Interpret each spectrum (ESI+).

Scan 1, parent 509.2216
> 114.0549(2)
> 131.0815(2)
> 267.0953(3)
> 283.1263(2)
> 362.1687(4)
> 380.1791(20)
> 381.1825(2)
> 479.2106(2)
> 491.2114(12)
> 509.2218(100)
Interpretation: Ion C21H34N4NaO9+, likely [M+Na]+ of C21H34N4O9; structure open. Retention time: 137 s.
Peaks:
114.0549 C5H8NO2+
131.0815 C5H11N2O2+
267.0953 C10H16N2NaO5+
362.1687 C16H25N3NaO5+
380.1791 C16H27N3NaO6+
479.2106 C20H32N4NaO8+ loss of CH2O
491.2114 C21H32N4NaO8+ loss of H2O
509.2218 C21H34N4NaO9+ precursor

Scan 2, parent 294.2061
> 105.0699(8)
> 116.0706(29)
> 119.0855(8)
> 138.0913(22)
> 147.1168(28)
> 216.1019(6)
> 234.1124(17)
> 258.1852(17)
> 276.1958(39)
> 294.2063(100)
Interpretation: Ion formula C17H28NO3+; adduct and structure open. Retention time: 137 s.
Peaks:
105.0699 C8H9+
116.0706 C5H10NO2+
119.0855 C9H11+
138.0913 C8H12NO+
147.1168 C11H15+
258.1852 C17H24NO+ loss of 2 H2O
276.1958 C17H26NO2+ loss of H2O
294.2063 C17H28NO3+ precursor

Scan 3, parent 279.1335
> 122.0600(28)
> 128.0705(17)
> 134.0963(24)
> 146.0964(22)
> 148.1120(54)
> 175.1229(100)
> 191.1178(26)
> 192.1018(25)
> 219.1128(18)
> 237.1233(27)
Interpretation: Ion C14H19N2O4+, likely [M+H]+ of C14H18N2O4; structure open. Retention time: 137 s.
Peaks:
122.0600 C7H8NO+
128.0705 C6H10NO2+
134.0963 C9H12N+
146.0964 C10H12N+
148.1120 C10H14N+
175.1229 C11H15N2+
191.1178 C11H15N2O+ loss of C3H4O3
192.1018 C11H14NO2+ loss of C3H5NO2
219.1128 C12H15N2O2+ loss of C2H4O2
237.1233 C12H17N2O3+ loss of C2H2O

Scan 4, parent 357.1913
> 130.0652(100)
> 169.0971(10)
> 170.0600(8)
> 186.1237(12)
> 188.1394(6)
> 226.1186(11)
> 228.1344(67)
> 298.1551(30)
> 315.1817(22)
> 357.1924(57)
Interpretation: Ion C19H25N4O3+, likely [M+H]+ of C19H24N4O3; structure open. Retention time: 143 s.
Peaks:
130.0652 C9H8N+
169.0971 C8H13N2O2+
170.0600 C11H8NO+
186.1237 C8H16N3O2+
188.1394 C8H18N3O2+
226.1186 C10H16N3O3+
228.1344 C10H18N3O3+
298.1551 C17H20N3O2+ loss of C2H5NO
315.1817 C17H23N4O2+ loss of C2H2O
357.1924 C19H25N4O3+ precursor
Structure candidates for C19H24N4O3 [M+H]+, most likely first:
CC(=O)NCCCCC1NC(=O)C(Cc2c[nH]c3ccccc23)NC1=O (in silico), p=0.16
none of these, p=0.84

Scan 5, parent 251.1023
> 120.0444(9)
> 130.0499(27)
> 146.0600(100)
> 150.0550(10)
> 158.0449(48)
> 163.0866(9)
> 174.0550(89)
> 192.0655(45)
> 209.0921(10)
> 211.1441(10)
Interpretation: [M+H]+ of C12H14N2O4; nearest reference CC(=O)NC(CC(=O)c1ccccc1N)C(=O)O, or a close isomer. Retention time: 144 s.
Peaks:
120.0444 C7H6NO+
130.0499 C5H8NO3+
146.0600 C9H8NO+
150.0550 C8H8NO2+
158.0449 C6H8NO4+ loss of C6H7N
163.0866 C9H11N2O+ loss of C3H4O3
174.0550 C10H8NO2+ loss of C2H7NO2
192.0655 C10H10NO3+ loss of C2H5NO
209.0921 C10H13N2O3+ loss of C2H2O

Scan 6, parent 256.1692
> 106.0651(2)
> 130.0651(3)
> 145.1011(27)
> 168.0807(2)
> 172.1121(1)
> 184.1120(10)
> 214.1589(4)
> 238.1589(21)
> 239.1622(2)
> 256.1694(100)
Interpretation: Ion formula C17H22NO+; adduct and structure open. Retention time: 146 s.
Peaks:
106.0651 C7H8N+
130.0651 C9H8N+
145.1011 C11H13+
168.0807 C12H10N+ loss of C5H12O
172.1121 C12H14N+ loss of C5H8O
184.1120 C13H14N+ loss of C4H8O
214.1589 C15H20N+ loss of C2H2O
238.1589 C17H20N+ loss of H2O
256.1694 C17H22NO+ precursor

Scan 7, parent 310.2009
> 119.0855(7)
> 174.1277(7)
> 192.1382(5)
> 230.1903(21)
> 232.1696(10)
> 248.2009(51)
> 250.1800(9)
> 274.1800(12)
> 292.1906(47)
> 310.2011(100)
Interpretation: Ion formula C17H28NO4+; adduct and structure open. Retention time: 147 s.
Peaks:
119.0855 C9H11+
174.1277 C12H16N+
192.1382 C12H18NO+
230.1903 C16H24N+ loss of CH4O4
232.1696 C15H22NO+ loss of C2H6O3
248.2009 C16H26NO+ loss of CH2O3
250.1800 C15H24NO2+ loss of C2H4O2
274.1800 C17H24NO2+ loss of 2 H2O
292.1906 C17H26NO3+ loss of H2O
310.2011 C17H28NO4+ precursor

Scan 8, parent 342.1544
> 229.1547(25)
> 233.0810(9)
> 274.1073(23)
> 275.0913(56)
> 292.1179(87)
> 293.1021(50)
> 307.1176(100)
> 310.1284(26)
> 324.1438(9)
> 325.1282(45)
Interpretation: Ion formula C16H24NO7+; adduct and structure open. Retention time: 150 s.
Peaks:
233.0810 C13H13O4+
274.1073 C15H16NO4+ loss of CH8O3
275.0913 C15H15O5+ loss of CH9NO2
292.1179 C15H18NO5+ loss of CH6O2
293.1021 C15H17O6+ loss of CH7NO
307.1176 C16H19O6+ loss of H2O + NH3
310.1284 C15H20NO6+ loss of CH4O
324.1438 C16H22NO6+ loss of H2O
325.1282 C16H21O7+ loss of NH3

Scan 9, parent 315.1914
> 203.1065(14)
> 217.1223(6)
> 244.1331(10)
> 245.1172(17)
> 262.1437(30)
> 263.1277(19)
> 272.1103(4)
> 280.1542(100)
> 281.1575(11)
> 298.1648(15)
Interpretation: Ion formula C15H27N2O5+; adduct and structure open. Retention time: 151 s.
Peaks:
203.1065 C13H15O2+
217.1223 C14H17O2+ loss of CH10N2O3
244.1331 C15H18NO2+ loss of H9NO3
262.1437 C15H20NO3+ loss of 2 H2O + NH3
280.1542 C15H22NO4+ loss of H2O + NH3
298.1648 C15H24NO5+ loss of NH3

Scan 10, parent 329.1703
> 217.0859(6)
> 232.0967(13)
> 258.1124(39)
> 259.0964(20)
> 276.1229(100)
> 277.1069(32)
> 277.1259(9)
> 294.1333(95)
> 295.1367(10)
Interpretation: Ion C15H25N2O6+, likely [M+NH4]+ of C15H21NO6; structure open. Retention time: 152 s.
Peaks:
217.0859 C13H13O3+
232.0967 C13H14NO3+ loss of C2H11NO3
258.1124 C15H16NO3+ loss of H9NO3
276.1229 C15H18NO4+ loss of 2 H2O + NH3
294.1333 C15H20NO5+ loss of H2O + NH3

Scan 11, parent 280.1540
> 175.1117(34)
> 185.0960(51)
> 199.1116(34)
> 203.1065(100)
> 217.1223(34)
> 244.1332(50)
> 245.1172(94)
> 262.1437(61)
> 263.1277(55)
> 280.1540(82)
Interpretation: Ion formula C15H22NO4+; adduct and structure open. Co-elutes with scan 9, which gives this ion as a fragment: possibly formed in the source. Retention time: 152 s.
Peaks:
175.1117 C12H15O+
185.0960 C13H13O+ loss of C2H9NO3
199.1116 C14H15O+ loss of CH7NO3
203.1065 C13H15O2+ loss of C2H7NO2
217.1223 C14H17O2+ loss of CH5NO2
244.1332 C15H18NO2+ loss of 2 H2O
245.1172 C15H17O3+ loss of H2O + NH3
262.1437 C15H20NO3+ loss of H2O
263.1277 C15H19O4+ loss of NH3
280.1540 C15H22NO4+ precursor

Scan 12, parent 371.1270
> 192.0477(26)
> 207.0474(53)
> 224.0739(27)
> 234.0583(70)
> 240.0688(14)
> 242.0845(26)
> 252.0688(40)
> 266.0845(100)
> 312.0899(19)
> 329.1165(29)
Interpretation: Ion C16H23N2O6S+, likely [M+H]+ of C16H22N2O6S; structure open. Likely class: Carboxylic acids and derivatives. Retention time: 153 s.
Peaks:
192.0477 C10H10NOS+
207.0474 C11H11O2S+
224.0739 C11H14NO2S+
234.0583 C12H12NO2S+
240.0688 C11H14NO3S+
242.0845 C11H16NO3S+
252.0688 C12H14NO3S+
266.0845 C13H16NO3S+
312.0899 C14H18NO5S+ loss of C2H5NO
329.1165 C14H21N2O5S+ loss of C2H2O

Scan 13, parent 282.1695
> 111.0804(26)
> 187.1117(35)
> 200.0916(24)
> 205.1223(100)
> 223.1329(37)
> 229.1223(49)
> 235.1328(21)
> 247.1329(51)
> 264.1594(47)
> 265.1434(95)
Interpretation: Ion formula C15H24NO4+; adduct and structure open. Retention time: 154 s.
Peaks:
111.0804 C7H11O+
187.1117 C13H15O+ loss of C2H9NO3
200.0916 C9H14NO4+ loss of C6H10
205.1223 C13H17O2+ loss of C2H7NO2
223.1329 C13H19O3+ loss of C2H5NO
229.1223 C15H17O2+ loss of 2 H2O + NH3
235.1328 C14H19O3+ loss of CH5NO
247.1329 C15H19O3+ loss of H2O + NH3
264.1594 C15H22NO3+ loss of H2O
265.1434 C15H21O4+ loss of NH3

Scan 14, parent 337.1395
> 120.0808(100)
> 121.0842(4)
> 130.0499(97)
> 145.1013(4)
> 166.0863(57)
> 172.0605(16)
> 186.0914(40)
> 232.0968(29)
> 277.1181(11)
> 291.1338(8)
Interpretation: Ion C16H21N2O6+, likely [M+H]+ of C16H20N2O6; structure open. Retention time: 154 s.
Peaks:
120.0808 C8H10N+
130.0499 C5H8NO3+
145.1013 C11H13+
166.0863 C9H12NO2+
172.0605 C7H10NO4+
186.0914 C12H12NO+
232.0968 C13H14NO3+
277.1181 C14H17N2O4+ loss of C2H4O2
291.1338 C15H19N2O4+ loss of CH2O2
Structure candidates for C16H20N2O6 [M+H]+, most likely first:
CC(=O)NC(CCC(=O)NC(Cc1ccccc1)C(=O)O)C(=O)O (in silico), p=0.19
none of these, p=0.81

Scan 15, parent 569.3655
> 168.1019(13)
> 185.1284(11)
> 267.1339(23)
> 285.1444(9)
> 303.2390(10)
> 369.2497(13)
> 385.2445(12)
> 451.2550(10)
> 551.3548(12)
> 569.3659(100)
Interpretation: Ion C27H49N6O7+, likely [M+H]+ of C27H48N6O7; structure open. Retention time: 156 s.
Peaks:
168.1019 C9H14NO2+
185.1284 C9H17N2O2+
303.2390 C14H31N4O3+
369.2497 C18H33N4O4+
385.2445 C18H33N4O5+
451.2550 C22H35N4O6+
551.3548 C27H47N6O6+ loss of H2O
569.3659 C27H49N6O7+ precursor

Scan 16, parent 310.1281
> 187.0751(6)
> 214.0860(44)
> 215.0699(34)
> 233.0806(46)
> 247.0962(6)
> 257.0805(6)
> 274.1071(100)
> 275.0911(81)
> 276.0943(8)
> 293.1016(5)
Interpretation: Ion formula C15H20NO6+; adduct and structure open. Retention time: 157 s.
Peaks:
187.0751 C12H11O2+
214.0860 C13H12NO2+ loss of C2H8O4
215.0699 C13H11O3+ loss of C2H9NO3
233.0806 C13H13O4+ loss of C2H7NO2
247.0962 C14H15O4+ loss of CH5NO2
257.0805 C15H13O4+ loss of 2 H2O + NH3
274.1071 C15H16NO4+ loss of 2 H2O
275.0911 C15H15O5+ loss of H2O + NH3
293.1016 C15H17O6+ loss of NH3

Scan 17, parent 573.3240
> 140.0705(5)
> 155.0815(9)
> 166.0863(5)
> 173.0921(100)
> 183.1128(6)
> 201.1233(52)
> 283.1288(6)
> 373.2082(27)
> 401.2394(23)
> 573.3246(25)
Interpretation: Ion C25H45N6O9+, likely [M+H]+ of C25H44N6O9; structure open. Likely class: Macrolactams. Retention time: 157 s.
Peaks:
140.0705 C7H10NO2+
155.0815 C7H11N2O2+
166.0863 C9H12NO2+
173.0921 C7H13N2O3+
183.1128 C9H15N2O2+
201.1233 C9H17N2O3+
373.2082 C16H29N4O6+
401.2394 C18H33N4O6+
573.3246 C25H45N6O9+ precursor
Structure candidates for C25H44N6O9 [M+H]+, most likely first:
O=C1CCC(=O)N(O)CCCCCNC(=O)CCC(=O)N(O)CCCCNC(=O)CCC(=O)N(O)CCCCN1, p=0.18
O=C1CCC(=O)N(O)CCCCCNC(=O)CCC(=O)N(O)CCCNC(=O)CCC(=O)N(O)CCCCCN1 (in silico), p=0.07
none of these, p=0.75

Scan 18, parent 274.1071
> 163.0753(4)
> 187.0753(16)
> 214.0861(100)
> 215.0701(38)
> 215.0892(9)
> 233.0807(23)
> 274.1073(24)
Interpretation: Ion formula C15H16NO4+; adduct and structure open. Retention time: 158 s.
Peaks:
163.0753 C10H11O2+
187.0753 C12H11O2+ loss of C3H5NO2
214.0861 C13H12NO2+ loss of C2H4O2
215.0701 C13H11O3+ loss of C2H5NO
233.0807 C13H13O4+ loss of C2H3N
274.1073 C15H16NO4+ precursor

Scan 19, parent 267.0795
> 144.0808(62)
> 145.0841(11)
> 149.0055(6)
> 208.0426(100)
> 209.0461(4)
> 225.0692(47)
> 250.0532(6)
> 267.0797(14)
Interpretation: Ion C12H15N2O3S+, likely [M+H]+ of C12H14N2O3S; structure open. Retention time: 158 s.
Peaks:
144.0808 C10H10N+
149.0055 C8H5OS+
208.0426 C10H10NO2S+ loss of C2H5NO
225.0692 C10H13N2O2S+ loss of C2H2O
250.0532 C12H12NO3S+ loss of NH3
267.0797 C12H15N2O3S+ precursor

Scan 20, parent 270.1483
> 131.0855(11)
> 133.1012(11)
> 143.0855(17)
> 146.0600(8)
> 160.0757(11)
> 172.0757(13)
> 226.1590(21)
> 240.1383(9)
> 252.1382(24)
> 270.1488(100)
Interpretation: Ion formula C17H20NO2+; adduct and structure open. Retention time: 159 s.
Peaks:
131.0855 C10H11+
133.1012 C10H13+
143.0855 C11H11+
146.0600 C9H8NO+
160.0757 C10H10NO+
172.0757 C11H10NO+ loss of C6H10O
226.1590 C16H20N+ loss of CO2
240.1383 C16H18NO+ loss of CH2O
252.1382 C17H18NO+ loss of H2O
270.1488 C17H20NO2+ precursor

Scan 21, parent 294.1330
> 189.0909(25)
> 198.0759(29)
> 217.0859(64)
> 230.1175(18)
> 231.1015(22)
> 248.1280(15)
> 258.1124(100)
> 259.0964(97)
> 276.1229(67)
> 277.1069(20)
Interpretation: Ion formula C15H20NO5+; adduct and structure open. Retention time: 162 s.
Peaks:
189.0909 C12H13O2+
198.0759 C9H12NO4+ loss of C6H8O
217.0859 C13H13O3+ loss of C2H7NO2
230.1175 C14H16NO2+ loss of CH2O2 + H2O
231.1015 C14H15O3+ loss of CH5NO2
248.1280 C14H18NO3+ loss of CH2O2
258.1124 C15H16NO3+ loss of 2 H2O
259.0964 C15H15O4+ loss of H2O + NH3
276.1229 C15H18NO4+ loss of H2O
277.1069 C15H17O5+ loss of NH3

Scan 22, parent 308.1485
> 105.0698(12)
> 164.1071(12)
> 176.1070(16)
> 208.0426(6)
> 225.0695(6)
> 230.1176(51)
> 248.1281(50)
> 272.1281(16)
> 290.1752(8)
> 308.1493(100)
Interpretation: Ion formula C16H22NO5+; adduct and structure open. Retention time: 163 s.
Peaks:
105.0698 C8H9+
164.1071 C10H14NO+
176.1070 C11H14NO+
230.1176 C14H16NO2+ loss of C2H6O3
248.1281 C14H18NO3+ loss of C2H4O2
272.1281 C16H18NO3+ loss of 2 H2O
308.1493 C16H22NO5+ precursor

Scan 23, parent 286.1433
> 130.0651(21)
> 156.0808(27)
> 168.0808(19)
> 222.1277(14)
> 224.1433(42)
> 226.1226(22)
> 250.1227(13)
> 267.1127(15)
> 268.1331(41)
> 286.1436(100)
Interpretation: Ion C17H20NO3+, likely [M+H]+ of C17H19NO3; structure open. Retention time: 163 s.
Peaks:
130.0651 C9H8N+
156.0808 C11H10N+
168.0808 C12H10N+
222.1277 C16H16N+ loss of CH2O2 + H2O
224.1433 C16H18N+ loss of CH2O3
226.1226 C15H16NO+ loss of C2H4O2
250.1227 C17H16NO+ loss of 2 H2O
268.1331 C17H18NO2+ loss of H2O
286.1436 C17H20NO3+ precursor
Structure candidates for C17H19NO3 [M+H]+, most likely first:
O=C(O)CC(O)C=CC=CC=CC=CCc1cccnc1 (in silico), p=0.11
none of these, p=0.89

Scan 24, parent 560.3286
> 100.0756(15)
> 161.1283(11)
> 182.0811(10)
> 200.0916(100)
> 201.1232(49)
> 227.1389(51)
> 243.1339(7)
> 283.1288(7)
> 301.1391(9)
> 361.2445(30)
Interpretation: Ion C25H46N5O9+, likely [M+H]+ of C25H45N5O9; structure open. Retention time: 165 s.
Peaks:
100.0756 C5H10NO+
161.1283 C7H17N2O2+
182.0811 C9H12NO3+
200.0916 C9H14NO4+
201.1232 C9H17N2O3+
227.1389 C11H19N2O3+
243.1339 C11H19N2O4+
283.1288 C13H19N2O5+
301.1391 C13H21N2O6+
361.2445 C16H33N4O5+
Structure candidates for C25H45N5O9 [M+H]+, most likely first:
CC(=O)NCCCCCN(O)C(=O)CCC(=O)NCCCCCN(O)C(=O)CCC(=O)NC(C(=O)O)C(C)C (in silico), p=0.05
CC(=O)NCCCCCN(O)C(=O)CCC(=O)NCCCCCN(O)C(=O)CCC(=O)NCCCCC(=O)O (in silico), p=0.05
CC(=O)N(O)CCCCCNC(=O)CCC(=O)N(O)CCCCCNC(=O)CCC(=O)N(O)CCCCC=O (in silico), p=0.04
none of these, p=0.86

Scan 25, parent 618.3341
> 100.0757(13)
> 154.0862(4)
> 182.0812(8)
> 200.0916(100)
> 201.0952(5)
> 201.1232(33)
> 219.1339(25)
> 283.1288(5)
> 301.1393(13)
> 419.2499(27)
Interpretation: Ion C27H48N5O11+, likely [M+H]+ of C27H47N5O11; structure open. Likely class: Fatty Acyls. Retention time: 167 s.
Peaks:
100.0757 C5H10NO+
154.0862 C8H12NO2+
182.0812 C9H12NO3+
200.0916 C9H14NO4+
201.1232 C9H17N2O3+
219.1339 C9H19N2O4+
283.1288 C13H19N2O5+
301.1393 C13H21N2O6+
419.2499 C18H35N4O7+

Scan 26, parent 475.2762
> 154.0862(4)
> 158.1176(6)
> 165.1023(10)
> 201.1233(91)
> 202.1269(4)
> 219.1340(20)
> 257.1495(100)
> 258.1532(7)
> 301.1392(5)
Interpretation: Ion C21H39N4O8+, likely [M+H]+ of C21H38N4O8; structure open. Likely class: Fatty Acyls. Retention time: 167 s.
Peaks:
154.0862 C8H12NO2+
158.1176 C8H16NO2+
165.1023 C9H13N2O+
201.1233 C9H17N2O3+
219.1340 C9H19N2O4+
257.1495 C12H21N2O4+
301.1392 C13H21N2O6+
Structure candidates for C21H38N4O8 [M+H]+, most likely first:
CCC(=O)N(O)CCCCCNC(=O)CCC(=O)N(O)CCCCCNC(=O)CCC(=O)O (in silico), p=0.13
CCC(=O)NCCCCCN(O)C(=O)CCC(=O)NCCCCCN(O)C(=O)CCC(=O)O (in silico), p=0.03
none of these, p=0.84

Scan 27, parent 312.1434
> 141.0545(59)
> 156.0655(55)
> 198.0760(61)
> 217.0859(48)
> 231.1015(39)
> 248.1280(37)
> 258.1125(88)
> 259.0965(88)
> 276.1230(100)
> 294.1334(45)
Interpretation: Ion formula C15H22NO6+; adduct and structure open. Retention time: 168 s.
Peaks:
141.0545 C7H9O3+
156.0655 C7H10NO3+
198.0760 C9H12NO4+
217.0859 C13H13O3+ loss of C2H9NO3
231.1015 C14H15O3+ loss of CH7NO3
248.1280 C14H18NO3+ loss of CH2O2 + H2O
258.1125 C15H16NO3+ loss of 3 H2O
259.0965 C15H15O4+ loss of 2 H2O + NH3
276.1230 C15H18NO4+ loss of 2 H2O
294.1334 C15H20NO5+ loss of H2O

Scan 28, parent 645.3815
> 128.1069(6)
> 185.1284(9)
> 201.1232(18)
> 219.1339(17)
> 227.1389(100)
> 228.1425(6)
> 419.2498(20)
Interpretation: Ion C29H53N6O10+, likely [M+H]+ of C29H52N6O10; structure open. Likely class: Fatty Acyls. Retention time: 169 s.
Peaks:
128.1069 C7H14NO+
185.1284 C9H17N2O2+
201.1232 C9H17N2O3+
219.1339 C9H19N2O4+
227.1389 C11H19N2O3+
419.2498 C18H35N4O7+
Structure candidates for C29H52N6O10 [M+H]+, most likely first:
CC(=O)NCCCCCNC(=O)CCC(=O)N(O)CCCCCNC(=O)CCC(=O)N(O)CCCCCNC(=O)CCC(=O)O (in silico), p=0.22
CC(=O)N(O)CCCCCNC(=O)CCC(=O)N(O)CCCCCNC(=O)CCC(=O)N(O)CCCCCNC(=O)CCC=O, p=0.05
none of these, p=0.73

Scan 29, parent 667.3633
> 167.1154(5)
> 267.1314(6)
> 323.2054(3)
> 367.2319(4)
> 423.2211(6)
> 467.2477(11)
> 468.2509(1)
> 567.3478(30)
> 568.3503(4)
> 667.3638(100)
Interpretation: Ion C29H52N6NaO10+, likely [M+Na]+ of C29H52N6O10; structure open. Retention time: 169 s.
Peaks:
167.1154 C7H16N2NaO+
667.3638 C29H52N6NaO10+ precursor

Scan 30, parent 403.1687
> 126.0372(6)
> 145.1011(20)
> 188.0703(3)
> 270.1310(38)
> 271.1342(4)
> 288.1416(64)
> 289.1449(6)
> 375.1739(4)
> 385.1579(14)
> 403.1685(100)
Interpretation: Formula only (level 4): C21H26N2O4S, [M+H]+. Retention time: 171 s.
Peaks:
126.0372 C6H8NS+
145.1011 C11H13+
188.0703 C11H10NO2+
270.1310 C17H20NS+
288.1416 C17H22NOS+
375.1739 C20H27N2O3S+ loss of CO
385.1579 C21H25N2O3S+ loss of H2O
403.1685 C21H27N2O4S+ precursor

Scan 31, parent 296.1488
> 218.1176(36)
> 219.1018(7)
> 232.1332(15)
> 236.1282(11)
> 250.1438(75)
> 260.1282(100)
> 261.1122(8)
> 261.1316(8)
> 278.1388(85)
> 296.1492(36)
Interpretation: Ion C15H22NO5+, likely [M+H]+ of C15H21NO5; structure open. Retention time: 171 s.
Peaks:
218.1176 C13H16NO2+ loss of C2H6O3
219.1018 C13H15O3+ loss of C2H7NO2
232.1332 C14H18NO2+ loss of CH2O2 + H2O
236.1282 C13H18NO3+ loss of C2H4O2
250.1438 C14H20NO3+ loss of CH2O2
260.1282 C15H18NO3+ loss of 2 H2O
261.1122 C15H17O4+ loss of H2O + NH3
278.1388 C15H20NO4+ loss of H2O
296.1492 C15H22NO5+ precursor
Structure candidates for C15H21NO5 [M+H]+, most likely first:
CC(=O)CC(C)CC(=CCC1CC(=O)NC(=O)C1)C(=O)O, p=0.26
Streptoglutarimide A, CC1CC(C)(CO)OC1=CC(=O)CC1CC(=O)N=C(O)C1, p=0.09
Streptoglutarimide D, CC(CO)CC1(C)OC(CC2CC(=O)NC(=O)C2)=CC1=O, p=0.09
Streptoglutarimide G, CC(CO)C1OC(CC2CC(=O)N=C(O)C2)=CC(=O)C1C, p=0.06
none of these, p=0.50

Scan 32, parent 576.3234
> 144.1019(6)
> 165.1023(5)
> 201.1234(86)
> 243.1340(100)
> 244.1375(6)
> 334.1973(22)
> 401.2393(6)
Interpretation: C25H45N5O10, seen as [M+H]+. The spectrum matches MFO-1, CC(=O)N(O)CCCCCNC(=O)CCC(=O)N(O)CCCCCNC(=O)CCC(=O)N(O)CCCCC(=O)O (MSI level 2). Class: Lipids and lipid-like molecules / Fatty Acyls. Retention time: 172 s.
Peaks:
144.1019 C7H14NO2+ (piece *CCCCCN(O)C(C)=O)
165.1023 C9H13N2O+
201.1234 C9H17N2O3+ (piece *CC(=O)NCCCCCN(O)C(C)=O)
243.1340 C11H19N2O4+ (piece *C(=O)CCC(=O)NCCCCCN(O)C(C)=O)
334.1973 C14H28N3O6+ (piece *N(O)CCCCCNC(=O)CCC(=O)N(O)CCCCC(=O)O)

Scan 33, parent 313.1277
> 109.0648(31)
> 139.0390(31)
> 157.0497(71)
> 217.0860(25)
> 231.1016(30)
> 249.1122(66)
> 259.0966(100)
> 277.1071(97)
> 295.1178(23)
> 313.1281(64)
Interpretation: Ion C15H21O7+, likely [M+H]+ of C15H20O7; structure open. Retention time: 175 s.
Peaks:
109.0648 C7H9O+
139.0390 C7H7O3+
157.0497 C7H9O4+
217.0860 C13H13O3+ loss of C2H8O4
231.1016 C14H15O3+ loss of CH6O4
249.1122 C14H17O4+ loss of CH2O2 + H2O
259.0966 C15H15O4+ loss of 3 H2O
277.1071 C15H17O5+ loss of 2 H2O
295.1178 C15H19O6+ loss of H2O
313.1281 C15H21O7+ precursor

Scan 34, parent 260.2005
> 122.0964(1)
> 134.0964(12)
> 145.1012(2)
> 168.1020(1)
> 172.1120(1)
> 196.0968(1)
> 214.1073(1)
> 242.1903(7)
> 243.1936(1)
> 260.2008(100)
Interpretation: Ion formula C17H26NO+; adduct and structure open. Retention time: 175 s.
Peaks:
122.0964 C8H12N+
134.0964 C9H12N+
145.1012 C11H13+
172.1120 C12H14N+ loss of C5H12O
242.1903 C17H24N+ loss of H2O
260.2008 C17H26NO+ precursor

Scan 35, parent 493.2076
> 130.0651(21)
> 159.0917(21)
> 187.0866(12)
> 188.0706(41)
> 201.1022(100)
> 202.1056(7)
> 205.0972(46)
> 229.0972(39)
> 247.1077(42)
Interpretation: Ion formula C26H29N4O6+; adduct and structure open. Likely class: Carboxylic acids and derivatives. Retention time: 176 s.
Peaks:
130.0651 C9H8N+
159.0917 C10H11N2+
187.0866 C11H11N2O+
188.0706 C11H10NO2+
201.1022 C12H13N2O+
205.0972 C11H13N2O2+
229.0972 C13H13N2O2+
247.1077 C13H15N2O3+

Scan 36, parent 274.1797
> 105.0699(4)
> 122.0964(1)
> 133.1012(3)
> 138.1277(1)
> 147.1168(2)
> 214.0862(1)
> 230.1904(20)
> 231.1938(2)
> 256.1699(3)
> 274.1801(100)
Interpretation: Ion formula C17H24NO2+; adduct and structure open. Retention time: 177 s.
Peaks:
105.0699 C8H9+
122.0964 C8H12N+
133.1012 C10H13+
138.1277 C9H16N+
147.1168 C11H15+
230.1904 C16H24N+ loss of CO2
256.1699 C17H22NO+ loss of H2O
274.1801 C17H24NO2+ precursor
Structure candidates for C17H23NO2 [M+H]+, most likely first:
CCC1C2CCCCn3ccc(c32)C2C(C)C(=O)OC12, p=0.17
CCCCC1=CC2CC3(OC(=O)C=C13)C1CCCCN21, p=0.05
none of these, p=0.78

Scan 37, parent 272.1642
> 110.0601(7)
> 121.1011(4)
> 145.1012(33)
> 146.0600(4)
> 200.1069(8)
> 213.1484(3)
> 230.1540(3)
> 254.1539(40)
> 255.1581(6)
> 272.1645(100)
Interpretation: Ion formula C17H22NO2+; adduct and structure open. Retention time: 178 s.
Peaks:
110.0601 C6H8NO+
121.1011 C9H13+
145.1012 C11H13+
146.0600 C9H8NO+
200.1069 C13H14NO+ loss of C4H8O
230.1540 C15H20NO+ loss of C2H2O
254.1539 C17H20NO+ loss of H2O
272.1645 C17H22NO2+ precursor

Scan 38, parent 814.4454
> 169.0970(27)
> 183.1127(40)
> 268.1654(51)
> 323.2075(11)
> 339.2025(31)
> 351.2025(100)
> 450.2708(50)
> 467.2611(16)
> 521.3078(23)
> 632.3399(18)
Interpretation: Ion C39H60N9O10+, likely [M+H]+ of C39H59N9O10; structure open. Retention time: 183 s.
Peaks:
169.0970 C8H13N2O2+
183.1127 C9H15N2O2+
268.1654 C13H22N3O3+

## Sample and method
Organism: Streptomyces sp.
Acquired on: Q Exactive
Sample metadata: time: 14 days; method: C18 reversed phase, positive mode DDA, Q Exactive; material: culture extract; medium: ISP-2 agar; extract: methanol
Data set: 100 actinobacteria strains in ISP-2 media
Keywords: Streptomyces, Natural Products, Actinobacteria
